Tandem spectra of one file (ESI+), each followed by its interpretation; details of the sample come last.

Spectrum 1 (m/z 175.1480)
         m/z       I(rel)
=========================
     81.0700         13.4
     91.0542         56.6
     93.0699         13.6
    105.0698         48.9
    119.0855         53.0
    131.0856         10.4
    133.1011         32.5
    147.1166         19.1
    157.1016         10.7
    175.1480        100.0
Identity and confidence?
The ion is C13H19+. Estimated probability 1.00. RT = 6.6 min.
Fragment ions: 81.0700 C6H9+ (C7H10 lost) | 91.0542 C7H7+ (C6H12 lost) | 93.0699 C7H9+ (C6H10 lost) | 105.0698 C8H9+ (C5H10 lost) | 119.0855 C9H11+ (C4H8 lost) | 131.0856 C10H11+ (C3H8 lost) | 133.1011 C10H13+ (C3H6 lost) | 147.1166 C11H15+ (C2H4 lost) | 175.1480 C13H19+ precursor

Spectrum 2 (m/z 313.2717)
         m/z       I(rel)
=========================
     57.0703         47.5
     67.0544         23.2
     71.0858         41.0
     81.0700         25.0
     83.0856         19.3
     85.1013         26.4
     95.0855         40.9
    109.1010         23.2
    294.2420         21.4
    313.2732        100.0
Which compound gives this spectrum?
The ion is C19H37O3+. Estimated probability 1.00. RT = 6.6 min.
Fragment ions: 57.0703 C4H9+ | 67.0544 C5H7+ | 71.0858 C5H11+ | 81.0700 C6H9+ | 83.0856 C6H11+ | 85.1013 C6H13+ | 95.0855 C7H11+ | 109.1010 C8H13+ | 313.2732 C19H37O3+ precursor

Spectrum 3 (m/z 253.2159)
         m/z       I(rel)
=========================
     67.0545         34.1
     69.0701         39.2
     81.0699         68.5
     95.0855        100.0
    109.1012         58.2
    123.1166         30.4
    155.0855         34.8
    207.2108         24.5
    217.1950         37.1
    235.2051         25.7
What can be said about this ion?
The ion is C16H29O2+. Estimated probability 1.00. RT = 6.6 min.
Fragment ions: 67.0545 C5H7+ | 69.0701 C5H9+ | 81.0699 C6H9+ | 95.0855 C7H11+ | 109.1012 C8H13+ | 123.1166 C9H15+ | 207.2108 C15H27+ (CH2O2 lost) | 217.1950 C16H25+ (2 H2O lost) | 235.2051 C16H27O+ (H2O lost)

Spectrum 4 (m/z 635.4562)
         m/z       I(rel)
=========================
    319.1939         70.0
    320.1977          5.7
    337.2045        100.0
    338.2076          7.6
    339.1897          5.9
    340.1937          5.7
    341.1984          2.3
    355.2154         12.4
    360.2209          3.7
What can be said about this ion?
No annotation. RT = 6.7 min

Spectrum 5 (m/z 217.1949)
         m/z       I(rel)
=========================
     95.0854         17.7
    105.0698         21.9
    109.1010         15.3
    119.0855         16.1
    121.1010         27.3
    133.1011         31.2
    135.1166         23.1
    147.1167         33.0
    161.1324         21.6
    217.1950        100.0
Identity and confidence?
The ion is C16H25+. Estimated probability 1.00. RT = 6.7 min.
Fragment ions: 95.0854 C7H11+ | 105.0698 C8H9+ | 109.1010 C8H13+ | 119.0855 C9H11+ (C7H14 lost) | 121.1010 C9H13+ (C7H12 lost) | 133.1011 C10H13+ (C6H12 lost) | 135.1166 C10H15+ (C6H10 lost) | 147.1167 C11H15+ (C5H10 lost) | 161.1324 C12H17+ (C4H8 lost) | 217.1950 C16H25+ precursor

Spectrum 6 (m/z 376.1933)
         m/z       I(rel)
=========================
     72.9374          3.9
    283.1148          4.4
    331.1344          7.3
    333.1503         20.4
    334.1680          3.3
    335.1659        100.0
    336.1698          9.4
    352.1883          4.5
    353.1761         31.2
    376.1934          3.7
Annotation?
Not annotated. RT = 6.7 min

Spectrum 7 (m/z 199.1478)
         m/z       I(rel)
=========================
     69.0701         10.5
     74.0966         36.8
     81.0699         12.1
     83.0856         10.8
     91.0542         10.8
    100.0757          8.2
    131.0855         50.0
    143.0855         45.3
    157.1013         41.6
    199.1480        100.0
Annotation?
The ion is C15H19+. Estimated probability 1.00. RT = 6.7 min.
Fragment ions: 69.0701 C5H9+ | 81.0699 C6H9+ | 83.0856 C6H11+ | 91.0542 C7H7+ | 131.0855 C10H11+ (C5H8 lost) | 143.0855 C11H11+ (C4H8 lost) | 157.1013 C12H13+ (C3H6 lost) | 199.1480 C15H19+ precursor

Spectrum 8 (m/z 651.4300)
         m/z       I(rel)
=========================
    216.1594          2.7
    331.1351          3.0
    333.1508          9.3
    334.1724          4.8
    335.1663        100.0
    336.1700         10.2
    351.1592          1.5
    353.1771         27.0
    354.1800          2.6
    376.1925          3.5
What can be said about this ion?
Unknown. RT = 6.7 min

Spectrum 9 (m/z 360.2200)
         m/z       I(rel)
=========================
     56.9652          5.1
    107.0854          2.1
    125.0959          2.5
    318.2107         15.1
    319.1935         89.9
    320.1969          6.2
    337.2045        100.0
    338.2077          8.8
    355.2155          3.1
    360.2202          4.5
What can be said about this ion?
Not annotated. RT = 6.7 min

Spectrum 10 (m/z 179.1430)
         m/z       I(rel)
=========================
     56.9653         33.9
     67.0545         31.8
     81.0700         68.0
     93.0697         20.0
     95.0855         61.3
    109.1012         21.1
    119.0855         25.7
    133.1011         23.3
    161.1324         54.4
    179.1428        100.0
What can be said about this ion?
The ion is C12H19O+. Estimated probability 1.00. RT = 6.7 min.
Fragment ions: 67.0545 C5H7+ | 81.0700 C6H9+ (C6H10O lost) | 93.0697 C7H9+ (C5H10O lost) | 95.0855 C7H11+ (C5H8O lost) | 109.1012 C8H13+ (C4H6O lost) | 119.0855 C9H11+ (C3H8O lost) | 133.1011 C10H13+ (C2H6O lost) | 161.1324 C12H17+ (H2O lost) | 179.1428 C12H19O+ precursor

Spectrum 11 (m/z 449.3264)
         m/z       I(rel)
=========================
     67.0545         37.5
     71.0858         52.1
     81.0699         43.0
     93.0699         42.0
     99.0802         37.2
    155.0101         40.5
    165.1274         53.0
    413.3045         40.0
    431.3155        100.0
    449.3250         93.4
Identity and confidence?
Best ion formula, uncertain: C27H45O5+. Estimated probability 0.53. RT = 6.7 min.
Fragment ions: 67.0545 C5H7+ | 71.0858 C5H11+ | 81.0699 C6H9+ | 93.0699 C7H9+ | 99.0802 C6H11O+ | 165.1274 C11H17O+ | 413.3045 C27H41O3+ (2 H2O lost) | 431.3155 C27H43O4+ (H2O lost) | 449.3250 C27H45O5+ precursor

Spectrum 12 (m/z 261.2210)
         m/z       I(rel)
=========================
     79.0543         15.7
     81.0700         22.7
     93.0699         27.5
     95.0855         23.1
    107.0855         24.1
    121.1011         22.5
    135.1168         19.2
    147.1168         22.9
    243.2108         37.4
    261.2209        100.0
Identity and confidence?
The ion is C18H29O+. Estimated probability 1.00. RT = 6.8 min.
Fragment ions: 79.0543 C6H7+ | 81.0700 C6H9+ | 93.0699 C7H9+ | 95.0855 C7H11+ | 107.0855 C8H11+ | 121.1011 C9H13+ | 135.1168 C10H15+ | 147.1168 C11H15+ | 243.2108 C18H27+ (H2O lost) | 261.2209 C18H29O+ precursor

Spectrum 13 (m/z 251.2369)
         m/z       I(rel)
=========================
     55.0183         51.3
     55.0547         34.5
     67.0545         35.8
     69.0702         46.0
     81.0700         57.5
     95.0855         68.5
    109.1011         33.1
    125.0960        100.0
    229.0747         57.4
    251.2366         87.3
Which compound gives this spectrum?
The ion is C17H31O+. Estimated probability 1.00. RT = 6.8 min.
Fragment ions: 55.0183 C3H3O+ | 55.0547 C4H7+ | 67.0545 C5H7+ | 69.0702 C5H9+ | 81.0700 C6H9+ | 95.0855 C7H11+ | 109.1011 C8H13+ | 125.0960 C8H13O+ | 251.2366 C17H31O+ precursor

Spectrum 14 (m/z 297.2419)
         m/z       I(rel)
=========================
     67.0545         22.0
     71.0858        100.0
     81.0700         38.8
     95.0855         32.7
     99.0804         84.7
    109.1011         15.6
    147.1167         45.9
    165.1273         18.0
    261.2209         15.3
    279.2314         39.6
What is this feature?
The ion is C18H33O3+. Estimated probability 1.00. RT = 6.8 min.
Fragment ions: 67.0545 C5H7+ | 71.0858 C5H11+ | 81.0700 C6H9+ | 95.0855 C7H11+ | 99.0804 C6H11O+ | 109.1011 C8H13+ | 147.1167 C11H15+ | 165.1273 C11H17O+ | 261.2209 C18H29O+ (2 H2O lost) | 279.2314 C18H31O2+ (H2O lost)

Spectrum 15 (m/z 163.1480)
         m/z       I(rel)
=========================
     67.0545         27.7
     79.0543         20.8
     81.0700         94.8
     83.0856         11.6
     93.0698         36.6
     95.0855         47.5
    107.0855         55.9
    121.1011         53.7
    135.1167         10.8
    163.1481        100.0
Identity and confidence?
The ion is C12H19+. Estimated probability 0.99. RT = 6.8 min.
Fragment ions: 67.0545 C5H7+ (C7H12 lost) | 79.0543 C6H7+ (C6H12 lost) | 81.0700 C6H9+ (C6H10 lost) | 83.0856 C6H11+ (C6H8 lost) | 93.0698 C7H9+ (C5H10 lost) | 95.0855 C7H11+ (C5H8 lost) | 107.0855 C8H11+ (C4H8 lost) | 121.1011 C9H13+ (C3H6 lost) | 135.1167 C10H15+ (C2H4 lost) | 163.1481 C12H19+ precursor

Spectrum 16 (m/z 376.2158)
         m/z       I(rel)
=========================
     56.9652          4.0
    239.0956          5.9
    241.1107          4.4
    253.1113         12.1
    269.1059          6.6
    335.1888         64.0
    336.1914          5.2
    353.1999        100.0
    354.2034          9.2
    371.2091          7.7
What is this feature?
No annotation. RT = 6.8 min

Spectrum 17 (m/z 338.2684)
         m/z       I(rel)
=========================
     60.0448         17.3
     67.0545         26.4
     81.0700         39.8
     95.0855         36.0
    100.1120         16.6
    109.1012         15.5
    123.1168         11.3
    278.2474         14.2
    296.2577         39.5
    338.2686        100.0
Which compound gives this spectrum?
The ion is C20H36NO3+. Estimated probability 1.00. RT = 6.9 min.
Fragment ions: 60.0448 C2H6NO+ | 67.0545 C5H7+ | 81.0700 C6H9+ | 95.0855 C7H11+ | 100.1120 C6H14N+ | 109.1012 C8H13+ | 123.1168 C9H15+ | 278.2474 C18H32NO+ (C2H4O2 lost) | 296.2577 C18H34NO2+ (C2H2O lost) | 338.2686 C20H36NO3+ precursor

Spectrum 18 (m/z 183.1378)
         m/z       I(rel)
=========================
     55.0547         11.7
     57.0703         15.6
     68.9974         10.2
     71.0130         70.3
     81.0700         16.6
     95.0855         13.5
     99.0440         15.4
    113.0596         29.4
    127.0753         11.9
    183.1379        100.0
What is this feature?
The ion is C11H19O2+. Estimated probability 1.00. RT = 6.9 min.
Fragment ions: 55.0547 C4H7+ | 57.0703 C4H9+ | 68.9974 C3HO2+ | 71.0130 C3H3O2+ | 81.0700 C6H9+ | 95.0855 C7H11+ (C4H8O2 lost) | 99.0440 C5H7O2+ (C6H12 lost) | 113.0596 C6H9O2+ (C5H10 lost) | 127.0753 C7H11O2+ (C4H8 lost) | 183.1379 C11H19O2+ precursor

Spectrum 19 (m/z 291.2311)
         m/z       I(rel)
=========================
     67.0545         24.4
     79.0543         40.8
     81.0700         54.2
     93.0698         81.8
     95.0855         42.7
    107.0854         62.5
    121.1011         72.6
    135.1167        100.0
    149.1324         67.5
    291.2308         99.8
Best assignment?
The ion is C19H31O2+. Estimated probability 1.00. RT = 6.9 min.
Fragment ions: 67.0545 C5H7+ | 79.0543 C6H7+ | 81.0700 C6H9+ | 93.0698 C7H9+ | 95.0855 C7H11+ | 107.0854 C8H11+ | 121.1011 C9H13+ | 135.1167 C10H15+ | 149.1324 C11H17+ | 291.2308 C19H31O2+ precursor

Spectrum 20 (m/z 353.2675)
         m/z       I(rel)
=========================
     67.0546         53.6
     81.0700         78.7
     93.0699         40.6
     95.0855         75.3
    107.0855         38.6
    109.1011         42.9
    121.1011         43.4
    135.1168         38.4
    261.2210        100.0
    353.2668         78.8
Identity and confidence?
[M+H]+ of MG 18:3, C21H36O4. Estimated probability 0.93. RT = 6.9 min.
Fragment ions: 67.0546 C5H7+ | 81.0700 C6H9+ | 93.0699 C7H9+ | 95.0855 C7H11+ | 107.0855 C8H11+ | 109.1011 C8H13+ | 121.1011 C9H13+ | 135.1168 C10H15+ | 261.2210 C18H29O+ (C3H8O3 lost) | 353.2668 C21H37O4+ precursor

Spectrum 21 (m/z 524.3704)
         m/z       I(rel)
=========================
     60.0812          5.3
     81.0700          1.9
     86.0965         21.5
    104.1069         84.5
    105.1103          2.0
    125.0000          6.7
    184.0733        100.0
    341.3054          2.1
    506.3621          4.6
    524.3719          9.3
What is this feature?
Fragments are those of a lysophosphatidylcholine. Mass fits LPC 18:0, C26H54NO7P, as [M+H]+. RT = 6.9 min.
Fragment ions: 60.0812 C3H10N+ | 86.0965 C5H12N+ | 104.1069 C5H14NO+ | 125.0000 C2H6O4P+ | 184.0733 C5H15NO4P+ | 506.3621 C26H53NO6P+ (H2O lost) | 524.3719 C26H55NO7P+ precursor

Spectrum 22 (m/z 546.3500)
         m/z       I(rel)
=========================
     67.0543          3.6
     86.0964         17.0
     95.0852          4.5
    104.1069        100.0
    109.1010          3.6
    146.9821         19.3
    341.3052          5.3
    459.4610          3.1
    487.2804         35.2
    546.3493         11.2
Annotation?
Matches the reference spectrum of LPC 18:0: C26H54NO7P, ion [M+Na]+. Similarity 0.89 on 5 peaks. RT = 6.9 min.
Fragment ions: 86.0964 C5H12N+ | 95.0852 C7H11+ | 104.1069 C5H14NO+ | 109.1010 C8H13+ | 146.9821 C2H5NaO4P+ | 341.3052 C21H41O3+ | 487.2804 C23H45NaO7P+ (C3H9N lost) | 546.3493 C26H54NNaO7P+ precursor

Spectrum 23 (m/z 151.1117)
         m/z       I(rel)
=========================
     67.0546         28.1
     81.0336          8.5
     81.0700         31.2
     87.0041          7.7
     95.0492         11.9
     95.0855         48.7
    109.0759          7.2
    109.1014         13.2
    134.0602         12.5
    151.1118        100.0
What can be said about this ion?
The ion is C10H15O+. Estimated probability 1.00. RT = 7.0 min.
Fragment ions: 67.0546 C5H7+ (C5H8O lost) | 81.0336 C5H5O+ (C5H10 lost) | 81.0700 C6H9+ (C4H6O lost) | 95.0492 C6H7O+ (C4H8 lost) | 95.0855 C7H11+ (C3H4O lost) | 109.1014 C8H13+ (C2H2O lost) | 151.1118 C10H15O+ precursor

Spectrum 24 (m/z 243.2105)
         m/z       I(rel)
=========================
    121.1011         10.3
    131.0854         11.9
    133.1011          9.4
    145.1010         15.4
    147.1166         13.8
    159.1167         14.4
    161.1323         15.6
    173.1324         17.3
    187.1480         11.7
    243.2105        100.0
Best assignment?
The ion is C18H27+. Estimated probability 1.00. RT = 7.0 min.
Fragment ions: 121.1011 C9H13+ | 131.0854 C10H11+ | 133.1011 C10H13+ | 145.1010 C11H13+ (C7H14 lost) | 147.1166 C11H15+ (C7H12 lost) | 159.1167 C12H15+ (C6H12 lost) | 161.1323 C12H17+ (C6H10 lost) | 173.1324 C13H17+ (C5H10 lost) | 187.1480 C14H19+ (C4H8 lost) | 243.2105 C18H27+ precursor

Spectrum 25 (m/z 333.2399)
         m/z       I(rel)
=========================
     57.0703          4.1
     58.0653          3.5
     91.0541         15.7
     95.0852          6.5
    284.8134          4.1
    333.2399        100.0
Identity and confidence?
The ion is C19H34NaO3+. Another ion of the same compound would help confirm this. Estimated probability 0.98. RT = 7.1 min.
Fragment ions: 57.0703 C4H9+ | 91.0541 C7H7+ | 95.0852 C7H11+ | 333.2399 C19H34NaO3+ precursor

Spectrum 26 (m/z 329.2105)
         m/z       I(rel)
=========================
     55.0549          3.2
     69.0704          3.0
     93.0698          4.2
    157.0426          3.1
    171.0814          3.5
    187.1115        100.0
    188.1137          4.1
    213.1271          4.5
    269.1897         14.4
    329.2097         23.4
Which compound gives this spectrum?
The ion is C21H29O3+. Estimated probability 1.00. RT = 7.1 min.
Fragment ions: 93.0698 C7H9+ | 187.1115 C13H15O+ | 213.1271 C15H17O+ | 269.1897 C19H25O+ (C2H4O2 lost) | 329.2097 C21H29O3+ precursor

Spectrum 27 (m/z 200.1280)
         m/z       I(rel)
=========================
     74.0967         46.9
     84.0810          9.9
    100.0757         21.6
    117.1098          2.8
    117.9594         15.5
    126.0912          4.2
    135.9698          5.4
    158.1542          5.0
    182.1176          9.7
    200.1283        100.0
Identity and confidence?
The ion is C10H18NO3+. Estimated probability 1.00. RT = 7.1 min.
Fragment ions: 74.0967 C4H12N+ | 84.0810 C5H10N+ | 100.0757 C5H10NO+ | 126.0912 C7H12NO+ (C3H6O2 lost) | 182.1176 C10H16NO2+ (H2O lost) | 200.1283 C10H18NO3+ precursor

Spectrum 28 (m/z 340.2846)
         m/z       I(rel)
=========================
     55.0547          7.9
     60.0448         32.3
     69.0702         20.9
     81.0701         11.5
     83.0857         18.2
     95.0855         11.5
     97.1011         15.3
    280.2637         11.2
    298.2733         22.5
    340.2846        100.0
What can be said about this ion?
Ion C20H38NO3+, likely [M+H]+ of C20H37NO3; structure open. Estimated probability 0.78. RT = 7.2 min.
Fragment ions: 55.0547 C4H7+ | 60.0448 C2H6NO+ | 69.0702 C5H9+ | 81.0701 C6H9+ | 83.0857 C6H11+ | 95.0855 C7H11+ | 97.1011 C7H13+ | 280.2637 C18H34NO+ (C2H4O2 lost) | 298.2733 C18H36NO2+ (C2H2O lost) | 340.2846 C20H38NO3+ precursor

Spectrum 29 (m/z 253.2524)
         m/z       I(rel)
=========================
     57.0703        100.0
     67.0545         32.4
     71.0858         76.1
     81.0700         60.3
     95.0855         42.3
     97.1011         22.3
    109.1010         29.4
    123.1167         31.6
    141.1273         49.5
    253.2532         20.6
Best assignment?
The ion is C17H33O+. Estimated probability 1.00. RT = 7.2 min.
Fragment ions: 57.0703 C4H9+ | 67.0545 C5H7+ | 71.0858 C5H11+ | 81.0700 C6H9+ | 95.0855 C7H11+ | 97.1011 C7H13+ | 109.1010 C8H13+ | 123.1167 C9H15+ | 141.1273 C9H17O+ | 253.2532 C17H33O+ precursor

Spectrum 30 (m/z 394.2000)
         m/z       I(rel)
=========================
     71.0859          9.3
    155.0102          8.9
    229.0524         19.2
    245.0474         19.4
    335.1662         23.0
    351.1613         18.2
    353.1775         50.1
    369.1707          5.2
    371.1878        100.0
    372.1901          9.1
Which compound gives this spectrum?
No annotation. RT = 7.2 min

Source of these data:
Source given for the study: C57BL/6N
Acquired on: Q Exactive
Latitude and longitude as deposited: 42.06 N, 87.67 W
Material: control food
Method: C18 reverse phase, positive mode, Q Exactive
Time: pre sleep deprivation
Extract: methanol-water (1:1)
Study: ONR Primary - Stool
Repository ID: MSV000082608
